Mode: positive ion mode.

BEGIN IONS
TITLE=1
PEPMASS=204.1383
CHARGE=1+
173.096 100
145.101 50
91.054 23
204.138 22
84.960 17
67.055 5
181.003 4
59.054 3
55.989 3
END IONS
Ion formula C13H18NO+; adduct and structure open. Class: Benzene and substituted derivatives. Estimated probability 1.00. Observed at 2.2 min.
Peak assignments: 67.055 C5H7+; 91.054 C7H7+; 145.101 C11H13+; 173.096 C12H13O+; 204.138 C13H18NO+ precursor

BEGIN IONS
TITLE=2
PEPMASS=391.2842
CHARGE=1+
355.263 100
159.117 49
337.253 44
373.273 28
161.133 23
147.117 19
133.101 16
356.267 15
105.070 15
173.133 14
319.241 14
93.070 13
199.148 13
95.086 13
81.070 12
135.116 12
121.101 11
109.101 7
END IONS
Ion formula C24H39O4+; adduct and structure open. Class: Steroids and steroid derivatives. Estimated probability 1.00. Observed at 4.8 min.
Peak assignments: 81.070 C6H9+; 93.070 C7H9+; 95.086 C7H11+; 105.070 C8H9+; 109.101 C8H13+; 121.101 C9H13+; 133.101 C10H13+; 135.116 C10H15+; 147.117 C11H15+; 159.117 C12H15+; 161.133 C12H17+; 173.133 C13H17+; 199.148 C15H19+; 319.241 C24H31+; 337.253 C24H33O+; 355.263 C24H35O2+; 373.273 C24H37O3+

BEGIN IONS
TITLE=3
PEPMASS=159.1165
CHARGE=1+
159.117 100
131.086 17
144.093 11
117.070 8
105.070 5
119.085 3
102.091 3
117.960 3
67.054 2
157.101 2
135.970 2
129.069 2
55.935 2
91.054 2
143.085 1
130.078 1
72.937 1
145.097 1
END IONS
Ion formula C12H15+; adduct and structure open. Possibly formed in the source. Estimated probability 1.00. Possibly an in-source product of scan 2. Observed at 4.8 min.
Peak assignments: 67.054 C5H7+; 91.054 C7H7+; 105.070 C8H9+; 117.070 C9H9+; 119.085 C9H11+; 129.069 C10H9+; 131.086 C10H11+; 143.085 C11H11+; 144.093 C11H12+•; 159.117 C12H15+ precursor

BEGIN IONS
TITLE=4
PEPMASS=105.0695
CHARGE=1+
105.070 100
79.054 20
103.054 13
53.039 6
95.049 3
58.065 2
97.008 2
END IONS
Ion formula C8H9+; adduct and structure open. Estimated probability 1.00. Observed at 4.8 min.
Peak assignments: 53.039 C4H5+; 79.054 C6H7+; 105.070 C8H9+ precursor

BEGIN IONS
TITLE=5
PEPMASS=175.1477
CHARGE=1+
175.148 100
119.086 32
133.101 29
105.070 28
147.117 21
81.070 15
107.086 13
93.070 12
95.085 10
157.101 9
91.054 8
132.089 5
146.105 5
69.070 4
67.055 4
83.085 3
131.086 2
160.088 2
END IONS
Ion formula C13H19+; adduct and structure open. Estimated probability 1.00. Observed at 4.8 min.
Peak assignments: 67.055 C5H7+; 69.070 C5H9+; 81.070 C6H9+; 83.085 C6H11+; 91.054 C7H7+; 93.070 C7H9+; 95.085 C7H11+; 105.070 C8H9+; 107.086 C8H11+; 119.086 C9H11+; 131.086 C10H11+; 133.101 C10H13+; 147.117 C11H15+; 175.148 C13H19+ precursor
Possible structures for C13H20O [M+H-H2O]+ (probability): 2,5,5-trimethyl-1,3,6,7-tetrahydronaphthalen-2-ol, CC1(O)CC=C2C(=CCCC2(C)C)C1: 0.12; CC1=CC2=CC(O)CC(C)(C)C2CC1 (in silico): 0.03; none of these: 0.85

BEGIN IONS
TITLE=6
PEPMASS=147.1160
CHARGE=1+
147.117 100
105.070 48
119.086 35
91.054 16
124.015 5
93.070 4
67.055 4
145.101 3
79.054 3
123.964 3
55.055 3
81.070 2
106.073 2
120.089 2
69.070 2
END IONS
Ion formula C11H15+; adduct and structure open. Estimated probability 1.00. Observed at 4.8 min.
Peak assignments: 55.055 C4H7+; 67.055 C5H7+; 79.054 C6H7+; 81.070 C6H9+; 91.054 C7H7+; 93.070 C7H9+; 105.070 C8H9+; 119.086 C9H11+; 147.117 C11H15+ precursor

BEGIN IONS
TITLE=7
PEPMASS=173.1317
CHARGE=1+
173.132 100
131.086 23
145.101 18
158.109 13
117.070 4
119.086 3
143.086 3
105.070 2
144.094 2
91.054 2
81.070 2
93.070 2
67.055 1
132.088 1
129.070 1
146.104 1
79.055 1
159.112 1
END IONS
Ion formula C13H17+; adduct and structure open. Estimated probability 1.00. Observed at 4.8 min.
Peak assignments: 67.055 C5H7+; 81.070 C6H9+; 91.054 C7H7+; 93.070 C7H9+; 105.070 C8H9+; 117.070 C9H9+; 119.086 C9H11+; 129.070 C10H9+; 131.086 C10H11+; 143.086 C11H11+; 145.101 C11H13+; 158.109 C12H14+•; 173.132 C13H17+ precursor

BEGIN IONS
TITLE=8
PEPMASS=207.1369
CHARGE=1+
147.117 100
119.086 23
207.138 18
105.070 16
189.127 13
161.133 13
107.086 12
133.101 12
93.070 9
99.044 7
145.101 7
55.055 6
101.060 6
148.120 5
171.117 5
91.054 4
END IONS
Ion formula C13H19O2+; adduct and structure open. Estimated probability 1.00. Observed at 4.8 min.
Peak assignments: 55.055 C4H7+; 91.054 C7H7+; 93.070 C7H9+; 99.044 C5H7O2+; 101.060 C5H9O2+; 105.070 C8H9+; 107.086 C8H11+; 119.086 C9H11+; 133.101 C10H13+; 145.101 C11H13+; 147.117 C11H15+; 161.133 C12H17+; 171.117 C13H15+; 189.127 C13H17O+; 207.138 C13H19O2+ precursor

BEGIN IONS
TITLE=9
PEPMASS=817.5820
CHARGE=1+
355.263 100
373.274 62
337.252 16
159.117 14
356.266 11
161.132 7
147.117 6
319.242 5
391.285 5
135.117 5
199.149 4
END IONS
Ion formula C48H81O10+; adduct and structure open. Class: Steroids and steroid derivatives. Estimated probability 1.00. Observed at 4.9 min.
Peak assignments: 135.117 C10H15+; 147.117 C11H15+; 159.117 C12H15+; 161.132 C12H17+; 319.242 C24H31+; 337.252 C24H33O+; 355.263 C24H35O2+; 373.274 C24H37O3+; 391.285 C24H39O4+
Possible structures for C24H40O5 [2M+H]+ (probability): cholic acid, CC(CCC(=O)O)C1CCC2C3C(O)CC4CC(O)CCC4(C)C3CC(O)C12C: 0.30; none of these: 0.70

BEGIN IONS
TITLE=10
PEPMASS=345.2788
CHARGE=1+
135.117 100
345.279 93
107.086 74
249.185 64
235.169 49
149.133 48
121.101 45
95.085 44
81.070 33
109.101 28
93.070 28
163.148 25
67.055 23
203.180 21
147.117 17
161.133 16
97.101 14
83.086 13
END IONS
Ion formula C23H37O2+; adduct and structure open. Class: Steroids and steroid derivatives. Estimated probability 0.99. Observed at 4.9 min.
Peak assignments: 67.055 C5H7+; 81.070 C6H9+; 83.086 C6H11+; 93.070 C7H9+; 95.085 C7H11+; 97.101 C7H13+; 107.086 C8H11+; 109.101 C8H13+; 121.101 C9H13+; 135.117 C10H15+; 147.117 C11H15+; 149.133 C11H17+; 161.133 C12H17+; 163.148 C12H19+; 203.180 C15H23+; 235.169 C15H23O2+; 249.185 C16H25O2+; 345.279 C23H37O2+ precursor
Possible structures (probability): CC(CCC(=O)O)C1CCC2C1CCC1C2CCC2CC(O)CCC21C as [M+H-H2O]+: 0.13; CC(CCC(=O)O)C1CCC2C3CCC4CC(O)CCC4C3CCC12C as [M+H-H2O]+: 0.09; Cardanolide, CC12CCCCC1CCC1C2CCC2(C)C(C3COC(=O)C3)CCC12 as [M+H]+: 0.03; none of these: 0.75

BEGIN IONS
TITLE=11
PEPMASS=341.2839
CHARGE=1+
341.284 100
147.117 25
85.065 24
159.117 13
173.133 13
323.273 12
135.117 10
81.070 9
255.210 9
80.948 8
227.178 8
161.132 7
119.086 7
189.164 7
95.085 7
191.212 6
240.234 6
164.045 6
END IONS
Ion formula C24H37O+; adduct and structure open. Estimated probability 0.99. Observed at 5.0 min.
Peak assignments: 81.070 C6H9+; 85.065 C5H9O+; 95.085 C7H11+; 119.086 C9H11+; 135.117 C10H15+; 147.117 C11H15+; 159.117 C12H15+; 161.132 C12H17+; 173.133 C13H17+; 189.164 C14H21+; 255.210 C19H27+; 323.273 C24H35+; 341.284 C24H37O+ precursor
Possible structures (probability): C=CC=C(C)C1CCC2C3CC=C4CC(O)CCC4(C)C3CCC12C as [M+H]+: 0.18; CC(CCC=O)C1CCC2C3CC=C4CC(O)CCC4(C)C3CCC12C as [M+H-H2O]+: 0.08; CC(=O)CCCC1CCC2C3CC=C4CC(O)CCC4(C)C3CCC12C as [M+H-H2O]+: 0.08; CC(CCC=O)C1CCC2C3CC(O)C4CC(O)CCC4(C)C3CCC12C as [M+H-2H2O]+: 0.04; none of these: 0.62

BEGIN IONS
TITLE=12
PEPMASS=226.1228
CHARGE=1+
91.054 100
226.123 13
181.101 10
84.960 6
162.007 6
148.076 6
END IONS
Ion formula C15H16NO+; adduct and structure open. Estimated probability 1.00. Observed at 5.1 min.
Peak assignments: 91.054 C7H7+; 148.076 C9H10NO+; 181.101 C14H13+; 226.123 C15H16NO+ precursor

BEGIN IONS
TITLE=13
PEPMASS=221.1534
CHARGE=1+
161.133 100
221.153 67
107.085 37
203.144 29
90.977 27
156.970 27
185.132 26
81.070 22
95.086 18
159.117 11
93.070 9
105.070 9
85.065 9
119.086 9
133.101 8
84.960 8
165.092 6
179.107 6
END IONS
Ion formula C14H21O2+; adduct and structure open. Estimated probability 1.00. Observed at 5.1 min.
Peak assignments: 81.070 C6H9+; 85.065 C5H9O+; 93.070 C7H9+; 95.086 C7H11+; 105.070 C8H9+; 107.085 C8H11+; 119.086 C9H11+; 133.101 C10H13+; 159.117 C12H15+; 161.133 C12H17+; 165.092 C10H13O2+; 179.107 C11H15O2+; 185.132 C14H17+; 203.144 C14H19O+; 221.153 C14H21O2+ precursor

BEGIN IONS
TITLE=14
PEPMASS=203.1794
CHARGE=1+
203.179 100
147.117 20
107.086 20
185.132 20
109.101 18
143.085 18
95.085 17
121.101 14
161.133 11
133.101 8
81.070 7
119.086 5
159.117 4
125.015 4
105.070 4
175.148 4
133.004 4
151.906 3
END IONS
Ion formula C15H23+; adduct and structure open. Estimated probability 1.00. Observed at 5.1 min.
Peak assignments: 81.070 C6H9+; 95.085 C7H11+; 105.070 C8H9+; 107.086 C8H11+; 109.101 C8H13+; 119.086 C9H11+; 121.101 C9H13+; 133.101 C10H13+; 147.117 C11H15+; 159.117 C12H15+; 161.133 C12H17+; 175.148 C13H19+; 203.179 C15H23+ precursor

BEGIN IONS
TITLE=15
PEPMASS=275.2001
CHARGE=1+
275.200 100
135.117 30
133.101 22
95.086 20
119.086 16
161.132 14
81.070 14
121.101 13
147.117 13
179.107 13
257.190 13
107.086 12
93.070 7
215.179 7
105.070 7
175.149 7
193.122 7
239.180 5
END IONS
Ion formula C18H27O2+; adduct and structure open. Estimated probability 1.00. Observed at 5.1 min.
Peak assignments: 81.070 C6H9+; 93.070 C7H9+; 95.086 C7H11+; 105.070 C8H9+; 107.086 C8H11+; 119.086 C9H11+; 121.101 C9H13+; 133.101 C10H13+; 135.117 C10H15+; 147.117 C11H15+; 161.132 C12H17+; 175.149 C13H19+; 179.107 C11H15O2+; 193.122 C12H17O2+; 215.179 C16H23+; 239.180 C18H23+; 257.190 C18H25O+; 275.200 C18H27O2+ precursor

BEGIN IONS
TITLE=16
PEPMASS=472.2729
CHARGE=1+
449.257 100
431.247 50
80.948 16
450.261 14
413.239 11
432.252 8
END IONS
Unassigned. Observed at 5.1 min.

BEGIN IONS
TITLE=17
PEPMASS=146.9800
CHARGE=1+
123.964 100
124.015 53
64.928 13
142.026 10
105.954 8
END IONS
No confident match or formula. Observed at 6.8 min.

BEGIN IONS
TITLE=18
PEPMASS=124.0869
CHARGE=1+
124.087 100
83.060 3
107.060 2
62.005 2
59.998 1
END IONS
Ion formula C6H10N3+; adduct and structure open. Estimated probability 1.00. Observed at 11.3 min.
Peak assignments: 83.060 C4H7N2+; 107.060 C6H7N2+; 124.087 C6H10N3+ precursor

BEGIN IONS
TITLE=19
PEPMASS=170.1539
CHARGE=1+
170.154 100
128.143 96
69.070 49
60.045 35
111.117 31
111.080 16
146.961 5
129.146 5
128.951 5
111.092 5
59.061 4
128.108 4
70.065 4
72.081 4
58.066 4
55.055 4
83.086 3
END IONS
Ion formula C10H20NO+; adduct and structure open. Estimated probability 1.00. Observed at 11.8 min.
Peak assignments: 60.045 C2H6NO+; 69.070 C5H9+; 70.065 C4H8N+; 72.081 C4H10N+; 111.080 C7H11O+; 111.117 C8H15+; 128.108 C7H14NO+; 128.143 C8H18N+; 170.154 C10H20NO+ precursor

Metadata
Instrument: Q Exactive
Method: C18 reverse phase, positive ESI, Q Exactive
Run type: standard
Dataset: ONR Primary Bile acids
